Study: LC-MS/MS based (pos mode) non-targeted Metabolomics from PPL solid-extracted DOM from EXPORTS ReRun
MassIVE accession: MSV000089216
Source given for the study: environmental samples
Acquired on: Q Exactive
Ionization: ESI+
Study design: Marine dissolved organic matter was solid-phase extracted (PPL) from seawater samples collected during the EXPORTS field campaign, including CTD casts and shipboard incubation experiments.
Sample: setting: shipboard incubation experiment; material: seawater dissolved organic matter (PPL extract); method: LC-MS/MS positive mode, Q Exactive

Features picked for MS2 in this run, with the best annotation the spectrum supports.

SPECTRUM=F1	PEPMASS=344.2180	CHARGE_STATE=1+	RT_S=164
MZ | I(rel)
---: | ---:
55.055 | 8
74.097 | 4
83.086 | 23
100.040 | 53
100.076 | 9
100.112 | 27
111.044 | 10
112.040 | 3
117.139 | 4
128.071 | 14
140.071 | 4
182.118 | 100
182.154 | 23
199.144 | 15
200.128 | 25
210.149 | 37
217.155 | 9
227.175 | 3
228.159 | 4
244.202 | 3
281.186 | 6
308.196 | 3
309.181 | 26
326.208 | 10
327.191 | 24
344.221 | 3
Likely formula C16H29N3O5 ([M+H]+, ion C16H30N3O5+).
Peak formulas, by exact mass: 55.055 C4H7+; 74.097 C4H12N+; 83.086 C6H11+; 100.040 C4H6NO2+; 100.076 C5H10NO+; 100.112 C6H14N+; 111.044 C6H7O2+; 117.139 C6H17N2+; 128.071 C6H10NO2+; 140.071 C7H10NO2+; 182.118 C10H16NO2+ (loss of C6H14N2O3); 182.154 C11H20NO+ (loss of C5H10N2O4); 199.144 C10H19N2O2+ (loss of C6H11NO3); 200.128 C10H18NO3+ (loss of C6H12N2O2); 210.149 C12H20NO2+ (loss of C4H10N2O3); 217.155 C10H21N2O3+ (loss of C6H9NO2); 228.159 C12H22NO3+ (loss of C4H8N2O2); 309.181 C16H25N2O4+ (loss of H2O + NH3); 326.208 C16H28N3O4+ (loss of H2O); 344.221 C16H30N3O5+ (precursor)

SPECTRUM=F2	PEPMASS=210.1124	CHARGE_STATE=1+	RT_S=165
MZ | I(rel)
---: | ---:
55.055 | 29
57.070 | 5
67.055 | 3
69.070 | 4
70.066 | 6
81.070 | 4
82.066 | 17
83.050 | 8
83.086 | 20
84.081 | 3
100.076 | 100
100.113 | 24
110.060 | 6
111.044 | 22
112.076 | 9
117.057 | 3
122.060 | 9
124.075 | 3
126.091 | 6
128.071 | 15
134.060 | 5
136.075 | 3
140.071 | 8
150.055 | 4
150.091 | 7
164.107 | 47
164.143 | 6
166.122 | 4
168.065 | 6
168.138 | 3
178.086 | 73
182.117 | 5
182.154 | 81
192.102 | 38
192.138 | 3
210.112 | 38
The ion is C11H16NO3+.
Peak formulas, by exact mass: 55.055 C4H7+ (loss of C7H9NO3); 57.070 C4H9+ (loss of C7H7NO3); 70.066 C4H8N+ (loss of C7H8O3); 81.070 C6H9+ (loss of C5H7NO3); 82.066 C5H8N+ (loss of C6H8O3); 83.050 C5H7O+ (loss of C6H9NO2); 83.086 C6H11+ (loss of C5H5NO3); 100.076 C5H10NO+ (loss of C6H6O2); 110.060 C6H8NO+ (loss of C5H8O2); 111.044 C6H7O2+ (loss of C5H9NO); 112.076 C6H10NO+ (loss of C5H6O2); 122.060 C7H8NO+ (loss of C4H8O2); 126.091 C7H12NO+ (loss of C4H4O2); 128.071 C6H10NO2+ (loss of C5H6O); 134.060 C8H8NO+ (loss of C3H8O2); 140.071 C7H10NO2+ (loss of C4H6O); 150.091 C9H12NO+ (loss of C2H4O2); 164.107 C10H14NO+ (loss of CH2O2); 166.122 C10H16NO+ (loss of CO2); 168.065 C8H10NO3+ (loss of C3H6); 178.086 C10H12NO2+ (loss of CH4O); 182.117 C10H16NO2+ (loss of CO); 192.102 C11H14NO2+ (loss of H2O); 210.112 C11H16NO3+ (precursor)

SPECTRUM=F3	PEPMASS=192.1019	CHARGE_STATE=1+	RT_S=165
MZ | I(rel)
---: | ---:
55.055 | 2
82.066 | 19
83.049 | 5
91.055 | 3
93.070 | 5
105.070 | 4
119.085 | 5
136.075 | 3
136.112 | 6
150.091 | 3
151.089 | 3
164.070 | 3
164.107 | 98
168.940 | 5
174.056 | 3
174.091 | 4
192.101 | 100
The ion is C11H14NO2+. May be an in-source fragment of F2.
Peak formulas, by exact mass: 82.066 C5H8N+ (loss of C6H6O2); 83.049 C5H7O+ (loss of C6H7NO); 93.070 C7H9+ (loss of C4H5NO2); 119.085 C9H11+ (loss of C2H3NO2); 136.112 C9H14N+ (loss of C2O2); 164.107 C10H14NO+ (loss of CO); 192.101 C11H14NO2+ (precursor)

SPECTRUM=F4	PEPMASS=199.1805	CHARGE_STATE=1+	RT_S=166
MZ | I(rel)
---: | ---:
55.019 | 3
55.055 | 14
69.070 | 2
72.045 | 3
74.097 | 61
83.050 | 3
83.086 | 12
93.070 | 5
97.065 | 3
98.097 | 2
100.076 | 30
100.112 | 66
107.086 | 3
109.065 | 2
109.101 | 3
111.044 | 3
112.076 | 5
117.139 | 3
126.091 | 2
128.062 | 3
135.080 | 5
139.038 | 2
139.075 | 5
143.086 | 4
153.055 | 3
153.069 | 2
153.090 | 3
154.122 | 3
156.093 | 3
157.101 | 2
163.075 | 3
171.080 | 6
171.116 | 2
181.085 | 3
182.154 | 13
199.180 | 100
Likely formula C11H22N2O ([M+H]+, ion C11H23N2O+).
Possible structures for C11H22N2O [M+H]+ (probability): N-(6-aminohexyl)cyclobutanecarboxamide, NCCCCCCNC(=O)C1CCC1, p=0.42; C=CCCC(=O)NCCCCCCN (in silico), p=0.09; other, p=0.49
Peak formulas, by exact mass: 55.055 C4H7+ (loss of C7H16N2O); 72.045 C3H6NO+ (loss of C8H17N); 74.097 C4H12N+ (loss of C7H11NO); 83.086 C6H11+ (loss of C5H12N2O); 93.070 C7H9+ (loss of C4H14N2O); 97.065 C6H9O+ (loss of C5H14N2); 100.076 C5H10NO+ (loss of C6H13N); 100.112 C6H14N+ (loss of C5H9NO); 107.086 C8H11+ (loss of C3H12N2O); 109.101 C8H13+ (loss of C3H10N2O); 112.076 C6H10NO+ (loss of C5H13N); 182.154 C11H20NO+ (loss of NH3); 199.180 C11H23N2O+ (precursor)

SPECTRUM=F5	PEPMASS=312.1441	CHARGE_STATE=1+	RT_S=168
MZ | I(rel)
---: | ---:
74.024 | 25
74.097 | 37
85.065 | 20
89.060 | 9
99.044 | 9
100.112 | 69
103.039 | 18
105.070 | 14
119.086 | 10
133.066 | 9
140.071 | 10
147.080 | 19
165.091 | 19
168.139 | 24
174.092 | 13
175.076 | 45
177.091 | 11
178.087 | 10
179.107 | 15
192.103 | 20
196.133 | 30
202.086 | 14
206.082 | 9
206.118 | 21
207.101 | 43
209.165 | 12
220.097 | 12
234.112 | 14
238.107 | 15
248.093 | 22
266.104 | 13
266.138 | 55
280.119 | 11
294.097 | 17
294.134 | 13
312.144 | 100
Likely formula C15H21NO6 ([M+H]+, ion C15H22NO6+).
Possible structures for C15H21NO6 [M+H]+ (probability): Domoic acid, CC(=CC=CC(C)C(=O)O)C1CNC(C(=O)O)C1CC(=O)O, p=0.39; other, p=0.61
Peak formulas, by exact mass: 74.024 C2H4NO2+; 74.097 C4H12N+; 85.065 C5H9O+; 89.060 C4H9O2+; 99.044 C5H7O2+; 100.112 C6H14N+; 103.039 C4H7O3+; 105.070 C8H9+; 119.086 C9H11+ (loss of C6H11NO6); 133.066 C9H9O+ (loss of C6H13NO5); 140.071 C7H10NO2+ (loss of C8H12O4); 147.080 C10H11O+ (loss of C5H11NO5); 165.091 C10H13O2+ (loss of C5H9NO4); 168.139 C10H18NO+ (loss of C5H4O5); 174.092 C11H12NO+ (loss of C4H10O5); 175.076 C11H11O2+ (loss of C4H11NO4); 177.091 C11H13O2+ (loss of C4H9NO4); 178.087 C10H12NO2+ (loss of C5H10O4); 179.107 C11H15O2+ (loss of C4H7NO4); 192.103 C11H14NO2+ (loss of C4H8O4); 196.133 C11H18NO2+ (loss of C4H4O4); 202.086 C12H12NO2+ (loss of C3H10O4); 206.082 C11H12NO3+ (loss of C4H10O3); 206.118 C12H16NO2+ (loss of C3H6O4); 207.101 C12H15O3+ (loss of C3H7NO3); 220.097 C12H14NO3+ (loss of C3H8O3); 234.112 C13H16NO3+ (loss of C2H6O3); 238.107 C12H16NO4+ (loss of C3H6O2); 248.093 C13H14NO4+ (loss of C2H8O2); 266.104 C13H16NO5+ (loss of C2H6O); 280.119 C14H18NO5+ (loss of CH4O); 294.134 C15H20NO5+ (loss of H2O); 312.144 C15H22NO6+ (precursor)

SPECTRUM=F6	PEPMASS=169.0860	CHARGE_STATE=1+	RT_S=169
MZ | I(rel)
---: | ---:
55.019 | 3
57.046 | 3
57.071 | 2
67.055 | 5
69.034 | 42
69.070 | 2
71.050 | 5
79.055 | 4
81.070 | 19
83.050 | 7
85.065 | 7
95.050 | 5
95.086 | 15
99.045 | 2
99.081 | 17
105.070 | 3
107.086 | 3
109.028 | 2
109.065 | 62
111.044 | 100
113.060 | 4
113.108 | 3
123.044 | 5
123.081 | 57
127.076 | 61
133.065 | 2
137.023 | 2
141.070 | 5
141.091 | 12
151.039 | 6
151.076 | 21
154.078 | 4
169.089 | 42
The ion is C9H13O3+.
Possible structures for C9H12O3 [M+H]+ (probability): 3-methyl-2-(3-oxobutyl)-2H-furan-5-one, CC(=O)CCC1OC(=O)C=C1C, p=0.18; Epoxyoxophorone, CC1(C)CC(=O)C2OC2(C)C1=O, p=0.04; 2-(3-oxobutyl)cyclopentane-1,3-dione, CC(=O)CCC1C(=O)CCC1=O, p=0.03; CC(=O)CCC1=C(C)COC1=O (in silico), p=0.03; other, p=0.72
Peak formulas, by exact mass: 67.055 C5H7+ (loss of C4H6O3); 69.034 C4H5O+ (loss of C5H8O2); 71.050 C4H7O+ (loss of C5H6O2); 79.055 C6H7+ (loss of C3H6O3); 81.070 C6H9+ (loss of C3H4O3); 83.050 C5H7O+ (loss of C4H6O2); 85.065 C5H9O+ (loss of C4H4O2); 95.050 C6H7O+ (loss of C3H6O2); 95.086 C7H11+ (loss of C2H2O3); 99.081 C6H11O+ (loss of C3H2O2); 109.065 C7H9O+ (loss of C2H4O2); 111.044 C6H7O2+ (loss of C3H6O); 113.060 C6H9O2+ (loss of C3H4O); 123.044 C7H7O2+ (loss of C2H6O); 123.081 C8H11O+ (loss of CH2O2); 127.076 C7H11O2+ (loss of C2H2O); 141.091 C8H13O2+ (loss of CO); 151.076 C9H11O2+ (loss of H2O)

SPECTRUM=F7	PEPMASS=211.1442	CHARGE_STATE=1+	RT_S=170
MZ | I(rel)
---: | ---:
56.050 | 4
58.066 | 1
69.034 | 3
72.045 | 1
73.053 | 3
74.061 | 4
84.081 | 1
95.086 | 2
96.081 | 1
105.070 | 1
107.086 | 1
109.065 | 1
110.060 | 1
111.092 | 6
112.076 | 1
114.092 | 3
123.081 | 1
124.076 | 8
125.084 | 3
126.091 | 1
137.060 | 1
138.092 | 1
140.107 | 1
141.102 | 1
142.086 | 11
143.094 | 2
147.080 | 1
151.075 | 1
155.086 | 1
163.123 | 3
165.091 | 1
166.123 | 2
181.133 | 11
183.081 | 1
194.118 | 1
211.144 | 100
Tentative composition C11H19N2O2+.
Peak formulas, by exact mass: 56.050 C3H6N+ (loss of C8H13NO2); 58.066 C3H8N+ (loss of C8H11NO2); 69.034 C4H5O+ (loss of C7H14N2O); 72.045 C3H6NO+ (loss of C8H13NO); 74.061 C3H8NO+ (loss of C8H11NO); 84.081 C5H10N+ (loss of C6H9NO2); 95.086 C7H11+ (loss of C4H8N2O2); 96.081 C6H10N+ (loss of C5H9NO2); 105.070 C8H9+ (loss of C3H10N2O2); 107.086 C8H11+ (loss of C3H8N2O2); 109.065 C7H9O+ (loss of C4H10N2O); 110.060 C6H8NO+ (loss of C5H11NO); 111.092 C6H11N2+ (loss of C5H8O2); 112.076 C6H10NO+ (loss of C5H9NO); 114.092 C6H12NO+ (loss of C5H7NO); 123.081 C8H11O+ (loss of C3H8N2O); 124.076 C7H10NO+ (loss of C4H9NO); 126.091 C7H12NO+ (loss of C4H7NO); 137.060 C8H9O2+ (loss of C3H10N2); 138.092 C8H12NO+ (loss of C3H7NO); 140.107 C8H14NO+ (loss of C3H5NO); 141.102 C7H13N2O+ (loss of C4H6O); 142.086 C7H12NO2+ (loss of C4H7N); 147.080 C10H11O+ (loss of CH8N2O); 151.075 C9H11O2+ (loss of C2H8N2); 163.123 C10H15N2+ (loss of CH4O2); 165.091 C10H13O2+ (loss of CH6N2); 166.123 C10H16NO+ (loss of CH3NO); 181.133 C10H17N2O+ (loss of CH2O); 194.118 C11H16NO2+ (loss of NH3); 211.144 C11H19N2O2+ (precursor)

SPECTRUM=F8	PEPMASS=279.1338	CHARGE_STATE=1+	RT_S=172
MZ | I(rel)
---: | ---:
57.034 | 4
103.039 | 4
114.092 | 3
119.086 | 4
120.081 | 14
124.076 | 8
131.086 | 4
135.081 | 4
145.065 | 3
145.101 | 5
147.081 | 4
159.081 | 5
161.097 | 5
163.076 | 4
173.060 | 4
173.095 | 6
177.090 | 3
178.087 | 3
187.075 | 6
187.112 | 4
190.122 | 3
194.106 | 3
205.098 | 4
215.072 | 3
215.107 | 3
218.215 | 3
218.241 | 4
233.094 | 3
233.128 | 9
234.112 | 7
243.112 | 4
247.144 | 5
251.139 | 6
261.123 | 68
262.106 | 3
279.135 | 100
Tentative composition C14H19N2O4+.
Peak formulas, by exact mass: 57.034 C3H5O+; 103.039 C4H7O3+ (loss of C10H12N2O); 114.092 C6H12NO+ (loss of C8H7NO3); 119.086 C9H11+ (loss of C5H8N2O4); 120.081 C8H10N+ (loss of C6H9NO4); 124.076 C7H10NO+ (loss of C7H9NO3); 131.086 C10H11+ (loss of C4H8N2O4); 135.081 C9H11O+ (loss of C5H8N2O3); 145.065 C10H9O+ (loss of C4H10N2O3); 145.101 C11H13+ (loss of C3H6N2O4); 147.081 C10H11O+ (loss of C4H8N2O3); 159.081 C11H11O+ (loss of C3H8N2O3); 161.097 C11H13O+ (loss of C3H6N2O3); 163.076 C10H11O2+ (loss of C4H8N2O2); 173.060 C11H9O2+ (loss of C3H10N2O2); 187.075 C12H11O2+ (loss of C2H8N2O2); 187.112 C13H15O+ (loss of CH4N2O3); 190.122 C12H16NO+ (loss of C2H3NO3); 205.098 C11H13N2O2+ (loss of C3H6O2); 261.123 C14H17N2O3+ (loss of H2O); 279.135 C14H19N2O4+ (precursor)

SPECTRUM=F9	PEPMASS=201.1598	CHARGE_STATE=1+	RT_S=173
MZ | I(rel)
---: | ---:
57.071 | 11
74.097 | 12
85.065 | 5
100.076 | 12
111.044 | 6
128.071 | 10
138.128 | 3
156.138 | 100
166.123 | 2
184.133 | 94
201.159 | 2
Likely formula C10H20N2O2 ([M+H]+, ion C10H21N2O2+).
Possible structures for C10H20N2O2 [M+H]+ (probability): N'-butylhexanediamide, CCCCNC(=O)CCCCC(N)=O, p=0.27; other, p=0.73
Peak formulas, by exact mass: 57.071 C4H9+ (loss of C6H12N2O2); 74.097 C4H12N+ (loss of C6H9NO2); 85.065 C5H9O+ (loss of C5H12N2O); 100.076 C5H10NO+ (loss of C5H11NO); 128.071 C6H10NO2+ (loss of C4H11N); 156.138 C9H18NO+ (loss of CH3NO); 184.133 C10H18NO2+ (loss of NH3); 201.159 C10H21N2O2+ (precursor)

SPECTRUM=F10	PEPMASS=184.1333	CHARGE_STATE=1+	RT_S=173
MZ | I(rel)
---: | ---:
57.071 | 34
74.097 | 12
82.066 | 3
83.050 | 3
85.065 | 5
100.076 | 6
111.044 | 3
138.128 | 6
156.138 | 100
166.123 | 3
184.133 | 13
The ion is C10H18NO2+.
Peak formulas, by exact mass: 57.071 C4H9+ (loss of C6H9NO2); 74.097 C4H12N+ (loss of C6H6O2); 85.065 C5H9O+ (loss of C5H9NO); 100.076 C5H10NO+ (loss of C5H8O); 138.128 C9H16N+ (loss of CH2O2); 156.138 C9H18NO+ (loss of CO); 184.133 C10H18NO2+ (precursor)

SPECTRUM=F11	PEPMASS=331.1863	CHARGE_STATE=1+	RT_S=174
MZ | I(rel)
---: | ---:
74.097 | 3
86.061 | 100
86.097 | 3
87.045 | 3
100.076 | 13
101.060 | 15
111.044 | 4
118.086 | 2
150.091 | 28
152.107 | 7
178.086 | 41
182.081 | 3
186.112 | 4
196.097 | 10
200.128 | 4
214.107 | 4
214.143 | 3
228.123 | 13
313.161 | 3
Likely formula C15H26N2O6 ([M+H]+, ion C15H27N2O6+).
Possible structures for C15H26N2O6 [M+H]+ (probability): O=C(O)CCCNC(=O)CCCCCC(=O)NCCCC(=O)O, p=0.10; other, p=0.90
Peak formulas, by exact mass: 86.061 C4H8NO+; 100.076 C5H10NO+; 101.060 C5H9O2+; 111.044 C6H7O2+; 150.091 C9H12NO+ (loss of C6H15NO5); 152.107 C9H14NO+ (loss of C6H13NO5); 178.086 C10H12NO2+ (loss of C5H15NO4); 196.097 C10H14NO3+ (loss of C5H13NO3); 200.128 C10H18NO3+ (loss of C5H9NO3); 214.107 C10H16NO4+ (loss of C5H11NO2); 228.123 C11H18NO4+ (loss of C4H9NO2)

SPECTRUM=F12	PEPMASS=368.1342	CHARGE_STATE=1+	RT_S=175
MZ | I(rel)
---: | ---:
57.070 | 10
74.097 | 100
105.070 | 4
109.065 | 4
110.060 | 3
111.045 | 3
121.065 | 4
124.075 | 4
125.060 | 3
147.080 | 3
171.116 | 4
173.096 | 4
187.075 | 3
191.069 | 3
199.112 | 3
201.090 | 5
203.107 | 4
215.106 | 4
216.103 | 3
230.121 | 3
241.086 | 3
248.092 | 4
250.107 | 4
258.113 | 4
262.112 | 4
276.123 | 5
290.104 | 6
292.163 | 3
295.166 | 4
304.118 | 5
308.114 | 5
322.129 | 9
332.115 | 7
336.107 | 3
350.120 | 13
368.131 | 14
Tentative composition C17H22NO8+.
Peak formulas, by exact mass: 57.070 C4H9+; 74.097 C4H12N+; 109.065 C7H9O+; 124.075 C7H10NO+; 215.106 C14H15O2+ (loss of C3H7NO6); 248.092 C13H14NO4+ (loss of C4H8O4); 258.113 C15H16NO3+ (loss of C2H6O5); 276.123 C15H18NO4+ (loss of C2H4O4); 290.104 C15H16NO5+ (loss of C2H6O3); 304.118 C16H18NO5+ (loss of CH2O2 + H2O); 308.114 C15H18NO6+ (loss of C2H4O2); 322.129 C16H20NO6+ (loss of CH2O2); 368.131 C17H22NO8+ (precursor)

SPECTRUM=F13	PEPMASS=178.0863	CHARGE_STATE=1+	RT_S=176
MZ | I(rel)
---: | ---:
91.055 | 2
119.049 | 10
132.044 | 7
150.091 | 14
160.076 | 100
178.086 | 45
The ion is C10H12NO2+.
Peak formulas, by exact mass: 119.049 C8H7O+ (loss of C2H5NO); 132.044 C8H6NO+ (loss of C2H6O); 150.091 C9H12NO+ (loss of CO); 160.076 C10H10NO+ (loss of H2O); 178.086 C10H12NO2+ (precursor)

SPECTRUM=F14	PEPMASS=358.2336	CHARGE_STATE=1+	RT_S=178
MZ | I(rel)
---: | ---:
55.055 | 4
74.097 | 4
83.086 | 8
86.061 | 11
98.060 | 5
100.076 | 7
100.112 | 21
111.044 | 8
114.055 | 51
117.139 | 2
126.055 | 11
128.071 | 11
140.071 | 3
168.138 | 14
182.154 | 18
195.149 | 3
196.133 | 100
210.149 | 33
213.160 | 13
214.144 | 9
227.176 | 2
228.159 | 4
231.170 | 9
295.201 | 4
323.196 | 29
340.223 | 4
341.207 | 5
Likely formula C17H31N3O5 ([M+H]+, ion C17H32N3O5+).
Peak formulas, by exact mass: 55.055 C4H7+; 83.086 C6H11+; 86.061 C4H8NO+; 98.060 C5H8NO+; 100.076 C5H10NO+; 100.112 C6H14N+; 111.044 C6H7O2+; 114.055 C5H8NO2+; 126.055 C6H8NO2+; 128.071 C6H10NO2+; 168.138 C10H18NO+ (loss of C7H14N2O4); 182.154 C11H20NO+ (loss of C6H12N2O4); 196.133 C11H18NO2+ (loss of C6H14N2O3); 210.149 C12H20NO2+ (loss of C5H12N2O3); 213.160 C11H21N2O2+ (loss of C6H11NO3); 214.144 C11H20NO3+ (loss of C6H12N2O2); 228.159 C12H22NO3+ (loss of C5H10N2O2); 231.170 C11H23N2O3+ (loss of C6H9NO2); 340.223 C17H30N3O4+ (loss of H2O)

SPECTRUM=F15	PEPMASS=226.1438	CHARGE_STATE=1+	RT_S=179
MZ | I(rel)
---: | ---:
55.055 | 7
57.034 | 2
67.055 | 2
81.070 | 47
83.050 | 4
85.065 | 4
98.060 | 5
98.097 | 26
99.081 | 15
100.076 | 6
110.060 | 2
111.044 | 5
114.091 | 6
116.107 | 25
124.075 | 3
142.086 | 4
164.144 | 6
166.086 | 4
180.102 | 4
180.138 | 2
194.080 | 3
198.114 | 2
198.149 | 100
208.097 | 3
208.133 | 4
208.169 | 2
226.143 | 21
The ion is C12H20NO3+.
Peak formulas, by exact mass: 55.055 C4H7+ (loss of C8H13NO3); 81.070 C6H9+ (loss of C6H11NO3); 83.050 C5H7O+ (loss of C7H13NO2); 85.065 C5H9O+ (loss of C7H11NO2); 98.060 C5H8NO+ (loss of C7H12O2); 98.097 C6H12N+ (loss of C6H8O3); 99.081 C6H11O+ (loss of C6H9NO2); 100.076 C5H10NO+ (loss of C7H10O2); 111.044 C6H7O2+ (loss of C6H13NO); 114.091 C6H12NO+ (loss of C6H8O2); 116.107 C6H14NO+ (loss of C6H6O2); 164.144 C11H18N+ (loss of CH2O3); 198.149 C11H20NO2+ (loss of CO); 226.143 C12H20NO3+ (precursor)

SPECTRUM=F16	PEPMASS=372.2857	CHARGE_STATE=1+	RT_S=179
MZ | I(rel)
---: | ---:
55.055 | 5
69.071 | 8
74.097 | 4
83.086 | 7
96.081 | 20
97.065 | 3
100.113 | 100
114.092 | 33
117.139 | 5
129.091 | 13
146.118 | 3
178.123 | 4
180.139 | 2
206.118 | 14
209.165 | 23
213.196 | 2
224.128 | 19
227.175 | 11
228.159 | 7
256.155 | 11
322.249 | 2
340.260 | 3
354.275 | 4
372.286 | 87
Likely formula C19H37N3O4 ([M+H]+, ion C19H38N3O4+).
Peak formulas, by exact mass: 55.055 C4H7+; 69.071 C5H9+; 74.097 C4H12N+; 83.086 C6H11+; 96.081 C6H10N+; 100.113 C6H14N+; 114.092 C6H12NO+; 117.139 C6H17N2+; 129.091 C7H13O2+; 178.123 C11H16NO+ (loss of C8H22N2O3); 209.165 C12H21N2O+ (loss of C7H17NO3); 227.175 C12H23N2O2+ (loss of C7H15NO2); 228.159 C12H22NO3+ (loss of C7H16N2O); 256.155 C13H22NO4+ (loss of C6H16N2); 372.286 C19H38N3O4+ (precursor)

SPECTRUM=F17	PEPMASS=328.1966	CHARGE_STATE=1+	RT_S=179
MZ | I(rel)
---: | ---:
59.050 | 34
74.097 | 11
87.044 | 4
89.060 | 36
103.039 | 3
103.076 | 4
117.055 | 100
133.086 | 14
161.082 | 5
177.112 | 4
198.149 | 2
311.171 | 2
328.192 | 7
Likely formula C13H26O8 ([M+NH4]+, ion C13H30NO8+).
Possible structures for C13H26O8 [M+NH4]+ (probability): COC(=O)COCCOCCOCCOCCOCCO, p=0.23; other, p=0.77
Peak formulas, by exact mass: 59.050 C3H7O+; 89.060 C4H9O2+; 103.076 C5H11O2+; 117.055 C5H9O3+; 133.086 C6H13O3+ (loss of C7H17NO5); 161.082 C7H13O4+ (loss of C6H17NO4)

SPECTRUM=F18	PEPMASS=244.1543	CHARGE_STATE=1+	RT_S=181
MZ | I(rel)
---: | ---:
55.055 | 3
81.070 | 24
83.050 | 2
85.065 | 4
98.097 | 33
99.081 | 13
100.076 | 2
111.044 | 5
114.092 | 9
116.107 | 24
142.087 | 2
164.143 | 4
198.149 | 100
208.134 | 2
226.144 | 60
The ion is C12H22NO4+.
Peak formulas, by exact mass: 81.070 C6H9+ (loss of C6H13NO4); 98.097 C6H12N+ (loss of C6H10O4); 99.081 C6H11O+ (loss of C6H11NO3); 111.044 C6H7O2+ (loss of C6H15NO2); 114.092 C6H12NO+ (loss of C6H10O3); 116.107 C6H14NO+ (loss of C6H8O3); 164.143 C11H18N+ (loss of CH4O4); 198.149 C11H20NO2+ (loss of CH2O2); 226.144 C12H20NO3+ (loss of H2O)
